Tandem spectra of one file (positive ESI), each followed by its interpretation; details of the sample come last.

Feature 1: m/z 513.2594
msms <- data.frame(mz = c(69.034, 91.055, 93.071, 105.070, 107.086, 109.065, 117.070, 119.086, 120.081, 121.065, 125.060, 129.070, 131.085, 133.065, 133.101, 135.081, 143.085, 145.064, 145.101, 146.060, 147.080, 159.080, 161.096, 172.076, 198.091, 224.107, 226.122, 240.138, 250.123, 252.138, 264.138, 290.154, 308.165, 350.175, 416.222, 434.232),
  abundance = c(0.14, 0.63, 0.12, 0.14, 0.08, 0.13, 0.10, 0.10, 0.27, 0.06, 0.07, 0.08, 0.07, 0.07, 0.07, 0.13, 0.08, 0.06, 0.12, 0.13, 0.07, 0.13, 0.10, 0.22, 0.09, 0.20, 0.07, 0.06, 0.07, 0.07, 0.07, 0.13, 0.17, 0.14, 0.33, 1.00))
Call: Likely formula C28H33NO7 ([M+NH4]+, ion C28H37N2O7+). (p = 0.99). Elutes at 2.9 min.
Possible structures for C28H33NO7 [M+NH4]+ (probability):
- CC1=C(C)C2C(Cc3ccccc3)NC(=O)C23OC(=O)OC=CC(C)(O)C(=O)C(C)CC=CC3C1O (8%)
- Cytochalasine, CC1CC=CC2C3OC3(C)C(C)C3C(Cc4ccccc4)NC(=O)C23OC(=O)OC=CC(C)(O)C1=O (7%)
- not listed (85%)
Assigned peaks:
- 69.034 C4H5O+
- 91.055 C7H7+
- 93.071 C7H9+
- 105.070 C8H9+
- 107.086 C8H11+
- 109.065 C7H9O+
- 117.070 C9H9+
- 119.086 C9H11+
- 120.081 C8H10N+
- 121.065 C8H9O+
- 125.060 C7H9O2+
- 129.070 C10H9+
- 131.085 C10H11+
- 133.065 C9H9O+
- 133.101 C10H13+
- 135.081 C9H11O+
- 143.085 C11H11+
- 145.064 C10H9O+
- 145.101 C11H13+
- 146.060 C9H8NO+
- 147.080 C10H11O+
- 159.080 C11H11O+
- 161.096 C11H13O+
- 172.076 C11H10NO+
- 198.091 C13H12NO+
- 224.107 C15H14NO+
- 250.123 C17H16NO+
- 252.138 C17H18NO+
- 264.138 C18H18NO+
- 290.154 C20H20NO+
- 308.165 C20H22NO2+
- 350.175 C22H24NO3+ loss of C6H13NO4
- 416.222 C27H30NO3+ loss of CH7NO4
- 434.232 C27H32NO4+ loss of CH5NO3

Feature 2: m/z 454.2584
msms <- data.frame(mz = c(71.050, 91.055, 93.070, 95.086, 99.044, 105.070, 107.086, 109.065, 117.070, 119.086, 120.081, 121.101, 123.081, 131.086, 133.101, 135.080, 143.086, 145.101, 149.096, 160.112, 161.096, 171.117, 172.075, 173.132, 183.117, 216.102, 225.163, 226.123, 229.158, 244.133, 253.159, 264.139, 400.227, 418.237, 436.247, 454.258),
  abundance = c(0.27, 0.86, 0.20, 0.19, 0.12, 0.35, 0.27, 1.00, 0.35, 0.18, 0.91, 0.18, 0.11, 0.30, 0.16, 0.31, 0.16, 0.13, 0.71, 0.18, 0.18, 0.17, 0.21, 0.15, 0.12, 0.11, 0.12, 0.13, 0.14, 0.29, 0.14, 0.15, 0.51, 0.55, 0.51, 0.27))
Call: The ion is C27H36NO5+. (p = 0.99). Elutes at 2.9 min.
Assigned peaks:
- 71.050 C4H7O+
- 91.055 C7H7+
- 93.070 C7H9+
- 95.086 C7H11+
- 99.044 C5H7O2+
- 105.070 C8H9+
- 107.086 C8H11+
- 109.065 C7H9O+
- 117.070 C9H9+
- 119.086 C9H11+
- 120.081 C8H10N+
- 121.101 C9H13+
- 123.081 C8H11O+
- 131.086 C10H11+
- 133.101 C10H13+
- 135.080 C9H11O+
- 143.086 C11H11+
- 145.101 C11H13+
- 149.096 C10H13O+
- 160.112 C11H14N+
- 161.096 C11H13O+
- 171.117 C13H15+
- 172.075 C11H10NO+
- 173.132 C13H17+
- 183.117 C14H15+
- 216.102 C13H14NO2+
- 225.163 C17H21+
- 226.123 C15H16NO+
- 229.158 C16H21O+
- 253.159 C18H21O+
- 264.139 C18H18NO+ loss of C9H18O4
- 400.227 C27H30NO2+ loss of 3 H2O
- 418.237 C27H32NO3+ loss of 2 H2O
- 454.258 precursor

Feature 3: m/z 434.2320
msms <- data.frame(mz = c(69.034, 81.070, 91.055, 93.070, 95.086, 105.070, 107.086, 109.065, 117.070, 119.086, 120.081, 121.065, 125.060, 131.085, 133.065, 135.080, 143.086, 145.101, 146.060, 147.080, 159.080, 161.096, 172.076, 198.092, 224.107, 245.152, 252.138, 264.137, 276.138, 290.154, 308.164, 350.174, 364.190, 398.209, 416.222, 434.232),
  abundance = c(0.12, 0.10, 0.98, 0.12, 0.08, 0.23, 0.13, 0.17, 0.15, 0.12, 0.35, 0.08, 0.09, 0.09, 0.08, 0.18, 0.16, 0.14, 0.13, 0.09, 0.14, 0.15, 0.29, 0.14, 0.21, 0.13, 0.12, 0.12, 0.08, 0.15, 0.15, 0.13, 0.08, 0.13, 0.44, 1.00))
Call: The ion is C27H32NO4+. (p = 0.99) May be an in-source fragment of scan 1. Elutes at 2.9 min.
Assigned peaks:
- 69.034 C4H5O+
- 81.070 C6H9+
- 91.055 C7H7+
- 93.070 C7H9+
- 95.086 C7H11+
- 105.070 C8H9+
- 107.086 C8H11+
- 109.065 C7H9O+
- 117.070 C9H9+
- 119.086 C9H11+
- 120.081 C8H10N+
- 121.065 C8H9O+
- 125.060 C7H9O2+
- 131.085 C10H11+
- 133.065 C9H9O+
- 135.080 C9H11O+
- 143.086 C11H11+
- 145.101 C11H13+
- 146.060 C9H8NO+
- 147.080 C10H11O+
- 159.080 C11H11O+
- 161.096 C11H13O+
- 172.076 C11H10NO+
- 198.092 C13H12NO+
- 224.107 C15H14NO+
- 252.138 C17H18NO+ loss of C10H14O3
- 264.137 C15H20O4+•
- 276.138 C19H18NO+ loss of C8H14O3
- 290.154 C20H20NO+ loss of C7H12O3
- 308.164 C20H22NO2+ loss of C7H10O2
- 416.222 C27H30NO3+ loss of H2O
- 434.232 precursor

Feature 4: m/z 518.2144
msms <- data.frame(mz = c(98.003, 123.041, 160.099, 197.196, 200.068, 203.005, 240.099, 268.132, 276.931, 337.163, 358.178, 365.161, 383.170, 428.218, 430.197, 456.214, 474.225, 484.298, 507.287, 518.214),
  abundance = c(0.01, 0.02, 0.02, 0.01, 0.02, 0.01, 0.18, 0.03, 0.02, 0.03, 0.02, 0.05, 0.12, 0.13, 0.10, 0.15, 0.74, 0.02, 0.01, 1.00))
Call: The ion is C28H33NNaO7+. Likely class: Cytochalasans. May be an in-source fragment. (p = 1.00). Elutes at 2.9 min.
Assigned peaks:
- 240.099 C12H16O5+•
- 268.132 C15H19NNaO2+
- 337.163 C16H26NaO6+ loss of C12H7NO
- 365.161 C19H25O7+ loss of C9H8NNa
- 383.170 C20H26NNaO5+•
- 456.214 C27H31NNaO4+ loss of CH2O3
- 474.225 C27H33NNaO5+ loss of CO2
- 518.214 precursor

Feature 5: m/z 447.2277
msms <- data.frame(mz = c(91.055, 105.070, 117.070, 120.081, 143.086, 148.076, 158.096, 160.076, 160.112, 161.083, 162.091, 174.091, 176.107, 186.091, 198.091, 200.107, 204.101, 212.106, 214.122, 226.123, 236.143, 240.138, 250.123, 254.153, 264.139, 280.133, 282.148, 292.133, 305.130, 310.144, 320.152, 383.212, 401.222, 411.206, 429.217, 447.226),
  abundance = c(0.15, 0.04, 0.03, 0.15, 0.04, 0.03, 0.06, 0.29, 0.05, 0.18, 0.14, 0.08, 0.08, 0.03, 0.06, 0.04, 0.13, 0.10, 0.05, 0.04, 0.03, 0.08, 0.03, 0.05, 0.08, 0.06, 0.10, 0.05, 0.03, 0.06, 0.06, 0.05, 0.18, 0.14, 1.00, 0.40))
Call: Likely formula C27H30N2O4 ([M+H]+, ion C27H31N2O4+). (p = 0.75). Elutes at 2.9 min.
Assigned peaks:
- 91.055 C7H7+
- 120.081 C8H10N+
- 158.096 C11H12N+
- 160.076 C10H10NO+
- 160.112 C11H14N+
- 161.083 C10H11NO+•
- 162.091 C10H12NO+
- 174.091 C11H12NO+
- 176.107 C11H14NO+
- 198.091 C13H12NO+
- 214.122 C14H16NO+
- 240.138 C16H18NO+
- 264.139 C18H18NO+ loss of C9H13NO3
- 280.133 C18H18NO2+ loss of C9H13NO2
- 282.148 C18H20NO2+ loss of C9H11NO2
- 310.144 C19H20NO3+ loss of C8H11NO
- 383.212 C26H27N2O+ loss of CH2O2 + H2O
- 401.222 C26H29N2O2+ loss of CH2O2
- 429.217 C27H29N2O3+ loss of H2O
- 447.226 precursor

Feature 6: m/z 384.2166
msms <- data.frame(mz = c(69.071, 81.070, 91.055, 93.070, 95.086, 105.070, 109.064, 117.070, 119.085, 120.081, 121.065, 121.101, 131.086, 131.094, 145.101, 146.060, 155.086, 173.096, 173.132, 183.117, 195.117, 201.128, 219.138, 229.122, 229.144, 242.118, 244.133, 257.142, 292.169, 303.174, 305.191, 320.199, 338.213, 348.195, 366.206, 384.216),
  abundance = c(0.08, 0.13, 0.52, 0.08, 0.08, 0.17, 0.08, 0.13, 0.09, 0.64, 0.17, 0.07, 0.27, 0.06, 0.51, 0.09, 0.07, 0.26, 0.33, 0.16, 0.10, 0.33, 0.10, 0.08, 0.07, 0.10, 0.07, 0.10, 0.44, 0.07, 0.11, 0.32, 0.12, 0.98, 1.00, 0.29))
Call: The ion is C23H30NO4+. (p = 0.99). Elutes at 3.0 min.
Assigned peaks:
- 69.071 C5H9+
- 81.070 C6H9+
- 91.055 C7H7+
- 93.070 C7H9+
- 95.086 C7H11+
- 105.070 C8H9+
- 109.064 C7H9O+
- 117.070 C9H9+
- 119.085 C9H11+
- 120.081 C8H10N+
- 121.065 C8H9O+
- 121.101 C9H13+
- 131.086 C10H11+
- 145.101 C11H13+
- 146.060 C9H8NO+
- 155.086 C12H11+
- 173.096 C12H13O+
- 173.132 C13H17+
- 183.117 C14H15+
- 195.117 C15H15+ loss of C8H15NO4
- 201.128 C14H17O+ loss of C9H13NO3
- 219.138 C14H19O2+ loss of C9H11NO2
- 229.122 C15H17O2+ loss of C8H13NO2
- 229.144 C12H21O4+ loss of C11H9N
- 242.118 C15H16NO2+ loss of C8H14O2
- 292.169 C17H24O4+•
- 303.174 C22H23O+ loss of CH7NO3
- 305.191 C22H25O+ loss of CH5NO3
- 320.199 C19H28O4+•
- 338.213 C22H28NO2+ loss of CH2O2
- 348.195 C23H26NO2+ loss of 2 H2O
- 366.206 C23H28NO3+ loss of H2O
- 384.216 precursor

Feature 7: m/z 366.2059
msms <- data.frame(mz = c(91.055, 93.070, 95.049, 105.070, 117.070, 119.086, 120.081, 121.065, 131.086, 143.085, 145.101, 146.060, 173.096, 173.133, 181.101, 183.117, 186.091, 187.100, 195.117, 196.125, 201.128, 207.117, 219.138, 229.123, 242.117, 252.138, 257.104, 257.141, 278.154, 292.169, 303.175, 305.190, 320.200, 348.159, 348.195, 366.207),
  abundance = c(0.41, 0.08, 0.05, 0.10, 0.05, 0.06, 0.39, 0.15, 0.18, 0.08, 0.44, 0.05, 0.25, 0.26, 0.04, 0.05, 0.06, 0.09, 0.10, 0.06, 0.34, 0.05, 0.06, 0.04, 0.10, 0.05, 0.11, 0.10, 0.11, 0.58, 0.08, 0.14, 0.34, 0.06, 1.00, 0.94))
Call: The ion is C23H28NO3+. (p = 0.99) Possibly an in-source product of scan 6. Elutes at 3.0 min.
Assigned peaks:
- 91.055 C7H7+
- 93.070 C7H9+
- 95.049 C6H7O+
- 105.070 C8H9+
- 117.070 C9H9+
- 119.086 C9H11+
- 120.081 C8H10N+
- 121.065 C8H9O+
- 131.086 C10H11+
- 143.085 C11H11+
- 145.101 C11H13+
- 146.060 C9H8NO+
- 173.096 C12H13O+ loss of C11H15NO2
- 173.133 C13H17+ loss of C10H11NO3
- 181.101 C14H13+ loss of C9H15NO3
- 183.117 C14H15+ loss of C9H13NO3
- 195.117 C15H15+ loss of C8H13NO3
- 201.128 C14H17O+ loss of C9H11NO2
- 207.117 C16H15+ loss of C7H13NO3
- 219.138 C14H19O2+ loss of C9H9NO
- 229.123 C15H17O2+ loss of C8H11NO
- 242.117 C15H16NO2+ loss of C8H12O
- 252.138 C17H18NO+ loss of C6H10O2
- 257.104 C15H15NO3+•
- 257.141 C16H19NO2+•
- 278.154 C19H20NO+ loss of C4H8O2
- 292.169 C20H22NO+ loss of C3H6O2
- 303.175 C22H23O+ loss of CH5NO2
- 305.190 C22H25O+ loss of CH3NO2
- 348.195 C23H26NO2+ loss of H2O
- 366.207 precursor

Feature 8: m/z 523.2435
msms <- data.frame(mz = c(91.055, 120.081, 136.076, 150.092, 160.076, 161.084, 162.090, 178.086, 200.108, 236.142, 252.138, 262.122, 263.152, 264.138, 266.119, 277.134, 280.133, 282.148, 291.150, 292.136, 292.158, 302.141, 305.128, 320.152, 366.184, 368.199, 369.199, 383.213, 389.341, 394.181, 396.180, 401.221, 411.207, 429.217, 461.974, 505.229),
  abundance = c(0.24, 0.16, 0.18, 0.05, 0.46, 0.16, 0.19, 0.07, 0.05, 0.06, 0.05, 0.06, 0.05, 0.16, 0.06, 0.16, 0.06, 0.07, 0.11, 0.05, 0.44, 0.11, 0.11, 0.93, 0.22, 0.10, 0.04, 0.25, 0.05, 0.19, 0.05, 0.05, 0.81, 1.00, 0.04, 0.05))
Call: Formula only (level 4): ion C29H35N2O7+; adduct uncertain. Elutes at 3.0 min.
Assigned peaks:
- 91.055 C7H7+
- 120.081 C8H10N+
- 136.076 C8H10NO+
- 150.092 C9H12NO+
- 160.076 C10H10NO+
- 161.084 C10H11NO+•
- 178.086 C10H12NO2+
- 200.108 C13H14NO+
- 252.138 C17H18NO+
- 264.138 C18H18NO+
- 266.119 C17H16NO2+
- 277.134 C18H17N2O+
- 280.133 C18H18NO2+
- 291.150 C19H19N2O+
- 292.158 C19H20N2O+•
- 305.128 C19H17N2O2+
- 320.152 C20H20N2O2+•
- 366.184 C23H26O4+•
- 383.213 C26H27N2O+ loss of C3H8O6
- 394.181 C27H24NO2+ loss of C2H11NO5
- 396.180 C23H26NO5+ loss of C6H9NO2
- 411.207 C27H27N2O2+ loss of C2H8O5
- 429.217 C27H29N2O3+ loss of C2H6O4

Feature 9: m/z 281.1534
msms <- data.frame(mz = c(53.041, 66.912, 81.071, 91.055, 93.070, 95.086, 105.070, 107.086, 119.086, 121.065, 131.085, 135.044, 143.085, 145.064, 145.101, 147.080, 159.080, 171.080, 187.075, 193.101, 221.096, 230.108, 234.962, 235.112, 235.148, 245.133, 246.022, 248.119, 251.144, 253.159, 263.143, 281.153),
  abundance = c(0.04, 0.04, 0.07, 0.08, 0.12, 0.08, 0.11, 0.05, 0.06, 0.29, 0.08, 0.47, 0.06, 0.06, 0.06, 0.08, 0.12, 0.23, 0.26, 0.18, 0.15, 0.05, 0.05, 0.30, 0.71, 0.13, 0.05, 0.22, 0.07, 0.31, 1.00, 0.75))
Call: The ion is C19H21O2+. (p = 1.00). Elutes at 3.0 min.
Assigned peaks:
- 81.071 C6H9+
- 91.055 C7H7+ loss of C12H14O2
- 93.070 C7H9+ loss of C12H12O2
- 95.086 C7H11+ loss of C12H10O2
- 105.070 C8H9+ loss of C11H12O2
- 107.086 C8H11+ loss of C11H10O2
- 119.086 C9H11+ loss of C10H10O2
- 121.065 C8H9O+ loss of C11H12O
- 131.085 C10H11+ loss of C9H10O2
- 135.044 C8H7O2+ loss of C11H14
- 143.085 C11H11+ loss of C8H10O2
- 145.064 C10H9O+ loss of C9H12O
- 145.101 C11H13+ loss of C8H8O2
- 147.080 C10H11O+ loss of C9H10O
- 159.080 C11H11O+ loss of C8H10O
- 171.080 C12H11O+ loss of C7H10O
- 187.075 C12H11O2+ loss of C7H10
- 193.101 C15H13+ loss of C4H8O2
- 221.096 C16H13O+ loss of C3H8O
- 235.112 C17H15O+ loss of C2H6O
- 245.133 C19H17+ loss of 2 H2O
- 248.119 C18H16O+•
- 251.144 C18H19O+ loss of CH2O
- 253.159 C18H21O+ loss of CO
- 263.143 C19H19O+ loss of H2O
- 281.153 precursor

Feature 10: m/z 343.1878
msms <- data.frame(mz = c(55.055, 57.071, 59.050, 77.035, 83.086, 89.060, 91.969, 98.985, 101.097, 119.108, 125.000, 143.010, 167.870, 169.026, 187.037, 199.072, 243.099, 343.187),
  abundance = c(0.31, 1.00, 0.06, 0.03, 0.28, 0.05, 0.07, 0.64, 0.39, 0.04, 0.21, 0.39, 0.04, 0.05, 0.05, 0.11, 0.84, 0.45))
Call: Likely formula C14H31O7P ([M+H]+, ion C14H32O7P+). Likely class: Organic phosphoric acids and derivatives. (p = 0.96). Elutes at 3.1 min.
Possible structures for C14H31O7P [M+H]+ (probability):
- bis(2-butoxyethyl) 2-hydroxyethyl phosphate, CCCCOCCOP(=O)(OCCO)OCCOCCCC (30%)
- CCCCOCCOCCOP(=O)(O)OCCOCCCC (in silico) (11%)
- not listed (59%)
Assigned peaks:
- 55.055 C4H7+
- 57.071 C4H9+
- 59.050 C3H7O+
- 83.086 C6H11+
- 89.060 C4H9O2+
- 98.985 H4O4P+
- 101.097 C6H13O+
- 119.108 C6H15O2+
- 125.000 C2H6O4P+
- 143.010 C2H8O5P+
- 169.026 C4H10O5P+ loss of C10H22O2
- 187.037 C4H12O6P+ loss of C10H20O
- 243.099 C8H20O6P+ loss of C6H12O
- 343.187 precursor

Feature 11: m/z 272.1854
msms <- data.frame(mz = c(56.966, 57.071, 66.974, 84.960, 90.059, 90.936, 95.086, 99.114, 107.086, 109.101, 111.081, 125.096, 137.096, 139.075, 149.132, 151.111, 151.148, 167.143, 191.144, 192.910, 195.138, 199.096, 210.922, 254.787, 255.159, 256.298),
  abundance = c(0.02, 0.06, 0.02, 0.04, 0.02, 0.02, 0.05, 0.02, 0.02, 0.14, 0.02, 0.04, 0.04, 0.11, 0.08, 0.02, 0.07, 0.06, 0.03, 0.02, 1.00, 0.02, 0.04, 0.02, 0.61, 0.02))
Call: The ion is C14H26NO4+. (p = 1.00). Elutes at 3.1 min.
Assigned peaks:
- 57.071 C4H9+
- 95.086 C7H11+ loss of C7H15NO4
- 109.101 C8H13+ loss of C6H13NO4
- 125.096 C8H13O+ loss of C6H13NO3
- 137.096 C9H13O+ loss of C5H13NO3
- 139.075 C8H11O2+ loss of C6H15NO2
- 149.132 C11H17+ loss of C3H9NO4
- 151.148 C11H19+ loss of C3H7NO4
- 167.143 C11H19O+ loss of C3H7NO3
- 195.138 C12H19O2+ loss of C2H7NO2
- 255.159 C14H23O4+ loss of NH3

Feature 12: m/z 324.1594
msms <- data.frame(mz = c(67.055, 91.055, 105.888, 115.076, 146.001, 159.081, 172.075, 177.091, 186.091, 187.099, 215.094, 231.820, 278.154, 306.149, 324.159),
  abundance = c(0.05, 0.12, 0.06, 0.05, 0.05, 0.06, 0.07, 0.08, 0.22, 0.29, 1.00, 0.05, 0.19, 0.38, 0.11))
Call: Likely formula C20H21NO3 ([M+H]+, ion C20H22NO3+). (p = 0.80). Elutes at 3.1 min.
Assigned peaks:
- 67.055 C5H7+
- 91.055 C7H7+
- 115.076 C6H11O2+
- 159.081 C11H11O+ loss of C9H11NO2
- 177.091 C11H13O2+ loss of C9H9NO
- 186.091 C12H12NO+ loss of C8H10O2
- 215.094 C13H13NO2+•
- 278.154 C19H20NO+ loss of CH2O2
- 306.149 C20H20NO2+ loss of H2O
- 324.159 precursor

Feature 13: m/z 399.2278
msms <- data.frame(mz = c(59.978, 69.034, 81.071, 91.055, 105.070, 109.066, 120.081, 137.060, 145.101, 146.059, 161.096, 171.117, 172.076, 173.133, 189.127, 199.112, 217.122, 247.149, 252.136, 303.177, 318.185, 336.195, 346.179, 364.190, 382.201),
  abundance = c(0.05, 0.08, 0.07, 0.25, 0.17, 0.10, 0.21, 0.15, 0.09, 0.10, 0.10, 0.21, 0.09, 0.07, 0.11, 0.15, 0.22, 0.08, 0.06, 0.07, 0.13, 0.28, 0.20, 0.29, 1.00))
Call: Likely formula C23H27NO4 ([M+NH4]+, ion C23H31N2O4+). (p = 0.96). Elutes at 3.1 min.
Assigned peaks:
- 69.034 C4H5O+
- 81.071 C6H9+
- 91.055 C7H7+
- 105.070 C8H9+
- 109.066 C7H9O+
- 120.081 C8H10N+
- 137.060 C8H9O2+
- 145.101 C11H13+
- 161.096 C11H13O+
- 171.117 C13H15+
- 172.076 C11H10NO+
- 173.133 C13H17+
- 189.127 C13H17O+
- 199.112 C14H15O+
- 217.122 C14H17O2+ loss of C9H14N2O2
- 247.149 C19H19+ loss of C4H12N2O4
- 318.185 C22H24NO+ loss of CH7NO3
- 336.195 C22H26NO2+ loss of CH5NO2
- 382.201 C23H28NO4+ loss of NH3

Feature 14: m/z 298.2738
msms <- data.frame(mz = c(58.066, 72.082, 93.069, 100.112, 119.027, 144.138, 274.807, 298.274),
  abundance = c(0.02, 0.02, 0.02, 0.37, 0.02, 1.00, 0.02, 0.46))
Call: Best structure, with high confidence: Spiroxamine, CCCN(CC)CC1COC2(CCC(C(C)(C)C)CC2)O1 (C18H35NO2, [M+H]+). Likely class: Organooxygen compounds. (p = 0.93). Elutes at 3.1 min.
Possible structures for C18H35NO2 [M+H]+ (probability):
- Spiroxamine, CCCN(CC)CC1COC2(CCC(C(C)(C)C)CC2)O1 (93%)
- not listed (7%)
Assigned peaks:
- 100.112 C6H14N+ (piece *CN(CC)CCC)
- 144.138 C8H18NO+ loss of C10H18O
- 298.274 precursor

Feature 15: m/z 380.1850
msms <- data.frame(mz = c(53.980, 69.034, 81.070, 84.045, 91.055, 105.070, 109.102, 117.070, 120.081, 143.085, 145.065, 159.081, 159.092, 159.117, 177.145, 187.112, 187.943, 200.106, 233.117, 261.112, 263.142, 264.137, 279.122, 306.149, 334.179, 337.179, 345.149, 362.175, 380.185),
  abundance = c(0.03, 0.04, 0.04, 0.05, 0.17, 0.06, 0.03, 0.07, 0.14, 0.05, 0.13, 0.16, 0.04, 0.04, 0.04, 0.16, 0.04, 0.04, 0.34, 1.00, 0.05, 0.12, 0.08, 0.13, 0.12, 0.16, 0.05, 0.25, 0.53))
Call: The ion is C23H26NO4+. (p = 0.95). Elutes at 3.1 min.
Assigned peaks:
- 84.045 C4H6NO+
- 91.055 C7H7+
- 105.070 C8H9+
- 117.070 C9H9+
- 120.081 C8H10N+
- 143.085 C11H11+
- 145.065 C10H9O+
- 159.081 C11H11O+
- 159.117 C12H15+
- 187.112 C13H15O+ loss of C10H11NO3
- 233.117 C14H17O3+ loss of C9H9NO
- 261.112 C15H17O4+ loss of C8H9N
- 306.149 C20H20NO2+ loss of C3H6O2
- 345.149 C23H21O3+ loss of H2O + NH3
- 362.175 C23H24NO3+ loss of H2O
- 380.185 precursor

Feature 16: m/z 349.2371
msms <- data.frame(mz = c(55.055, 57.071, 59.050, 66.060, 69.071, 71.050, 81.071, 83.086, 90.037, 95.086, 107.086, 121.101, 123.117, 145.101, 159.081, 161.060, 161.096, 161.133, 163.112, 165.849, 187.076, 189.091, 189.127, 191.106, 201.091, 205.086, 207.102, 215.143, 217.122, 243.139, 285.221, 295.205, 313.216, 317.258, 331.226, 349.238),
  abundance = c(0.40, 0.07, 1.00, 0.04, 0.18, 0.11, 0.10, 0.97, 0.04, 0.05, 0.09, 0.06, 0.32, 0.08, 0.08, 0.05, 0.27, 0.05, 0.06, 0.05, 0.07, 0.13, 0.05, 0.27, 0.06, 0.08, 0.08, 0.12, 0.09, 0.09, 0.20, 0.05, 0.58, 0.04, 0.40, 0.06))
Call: Likely formula C21H32O4 ([M+H]+, ion C21H33O4+). (p = 0.94). Elutes at 3.2 min.
Assigned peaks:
- 55.055 C4H7+
- 57.071 C4H9+
- 59.050 C3H7O+
- 69.071 C5H9+
- 71.050 C4H7O+
- 81.071 C6H9+
- 83.086 C6H11+
- 95.086 C7H11+
- 107.086 C8H11+
- 121.101 C9H13+
- 123.117 C9H15+
- 145.101 C11H13+
- 159.081 C11H11O+ loss of C10H22O3
- 161.060 C10H9O2+ loss of C11H24O2
- 161.096 C11H13O+ loss of C10H20O3
- 161.133 C12H17+ loss of C9H16O4
- 163.112 C11H15O+ loss of C10H18O3
- 187.076 C12H11O2+ loss of C9H22O2
- 189.091 C12H13O2+ loss of C9H20O2
- 189.127 C13H17O+ loss of C8H16O3
- 191.106 C12H15O2+ loss of C9H18O2
- 205.086 C12H13O3+ loss of C9H20O
- 207.102 C12H15O3+ loss of C9H18O
- 215.143 C15H19O+ loss of C6H14O3
- 217.122 C14H17O2+ loss of C7H16O2
- 285.221 C20H29O+ loss of CH2O2 + H2O
- 313.216 C21H29O2+ loss of 2 H2O
- 349.238 precursor

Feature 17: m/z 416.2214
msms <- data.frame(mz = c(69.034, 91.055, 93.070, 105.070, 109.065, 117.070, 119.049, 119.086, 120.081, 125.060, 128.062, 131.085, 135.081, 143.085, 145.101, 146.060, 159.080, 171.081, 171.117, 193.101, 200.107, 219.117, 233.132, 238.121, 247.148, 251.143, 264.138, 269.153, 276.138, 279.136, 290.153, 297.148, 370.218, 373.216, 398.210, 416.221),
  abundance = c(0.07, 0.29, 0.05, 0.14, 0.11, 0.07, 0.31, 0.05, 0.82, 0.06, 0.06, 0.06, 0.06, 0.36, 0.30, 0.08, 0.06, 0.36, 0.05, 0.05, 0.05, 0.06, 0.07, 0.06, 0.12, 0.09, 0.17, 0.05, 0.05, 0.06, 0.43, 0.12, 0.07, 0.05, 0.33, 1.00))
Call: The ion is C27H30NO3+. May be an in-source fragment. (p = 0.92). Elutes at 3.2 min.
Assigned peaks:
- 69.034 C4H5O+
- 91.055 C7H7+
- 93.070 C7H9+
- 105.070 C8H9+
- 109.065 C7H9O+
- 117.070 C9H9+
- 119.049 C8H7O+
- 119.086 C9H11+
- 120.081 C8H10N+
- 125.060 C7H9O2+
- 131.085 C10H11+
- 135.081 C9H11O+
- 143.085 C11H11+
- 145.101 C11H13+
- 146.060 C9H8NO+
- 159.080 C11H11O+
- 171.081 C12H11O+
- 171.117 C13H15+
- 193.101 C15H13+
- 200.107 C13H14NO+
- 219.117 C17H15+ loss of C10H15NO3
- 233.132 C18H17+ loss of C9H13NO3
- 247.148 C19H19+ loss of C8H11NO3
- 251.143 C18H19O+ loss of C9H11NO2
- 297.148 C19H21O3+ loss of C8H9N
- 370.218 C26H28NO+ loss of CH2O2
- 373.216 C26H29O2+ loss of HNCO
- 416.221 precursor

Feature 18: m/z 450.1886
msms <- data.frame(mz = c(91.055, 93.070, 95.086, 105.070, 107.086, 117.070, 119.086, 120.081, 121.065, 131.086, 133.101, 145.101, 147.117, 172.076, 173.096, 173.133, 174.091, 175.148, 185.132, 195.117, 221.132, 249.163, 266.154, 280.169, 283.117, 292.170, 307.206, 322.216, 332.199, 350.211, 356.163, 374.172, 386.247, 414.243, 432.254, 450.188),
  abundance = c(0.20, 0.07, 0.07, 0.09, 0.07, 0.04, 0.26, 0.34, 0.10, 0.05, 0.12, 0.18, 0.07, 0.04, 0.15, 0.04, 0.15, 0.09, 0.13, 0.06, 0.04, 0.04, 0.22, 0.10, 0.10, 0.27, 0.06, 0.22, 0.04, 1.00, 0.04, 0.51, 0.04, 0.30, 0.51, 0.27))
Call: The ion is C24H29NNaO6+. This ion alone may not settle the call. (p = 0.94). Elutes at 3.2 min.
Assigned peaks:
- 91.055 C7H7+
- 93.070 C7H9+
- 95.086 C7H11+
- 105.070 C8H9+
- 107.086 C8H11+
- 117.070 C9H9+
- 119.086 C9H11+
- 120.081 C8H10N+
- 121.065 C8H9O+
- 131.086 C10H11+
- 133.101 C10H13+
- 145.101 C11H13+
- 147.117 C11H15+
- 173.096 C12H13O+
- 173.133 C13H17+
- 174.091 C11H12NO+
- 175.148 C13H19+
- 185.132 C14H17+
- 195.117 C15H15+
- 266.154 C18H20NO+ loss of C6H9NaO5
- 280.169 C17H23NNaO+ loss of C7H6O5
- 283.117 C14H19O6+ loss of C10H10NNa
- 292.170 C20H22NO+ loss of C4H7NaO5
- 307.206 C22H27O+ loss of C2H2NNaO5
- 356.163 C22H23NNaO2+ loss of C2H6O4
- 374.172 C22H25NNaO3+ loss of C2H4O3
- 450.188 precursor

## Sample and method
Organism: Solanum tuberosum
Instrument: Orbitrap
Sample metadata: extract: methanol with 1% acetic acid; material: tuber skin (periderm)
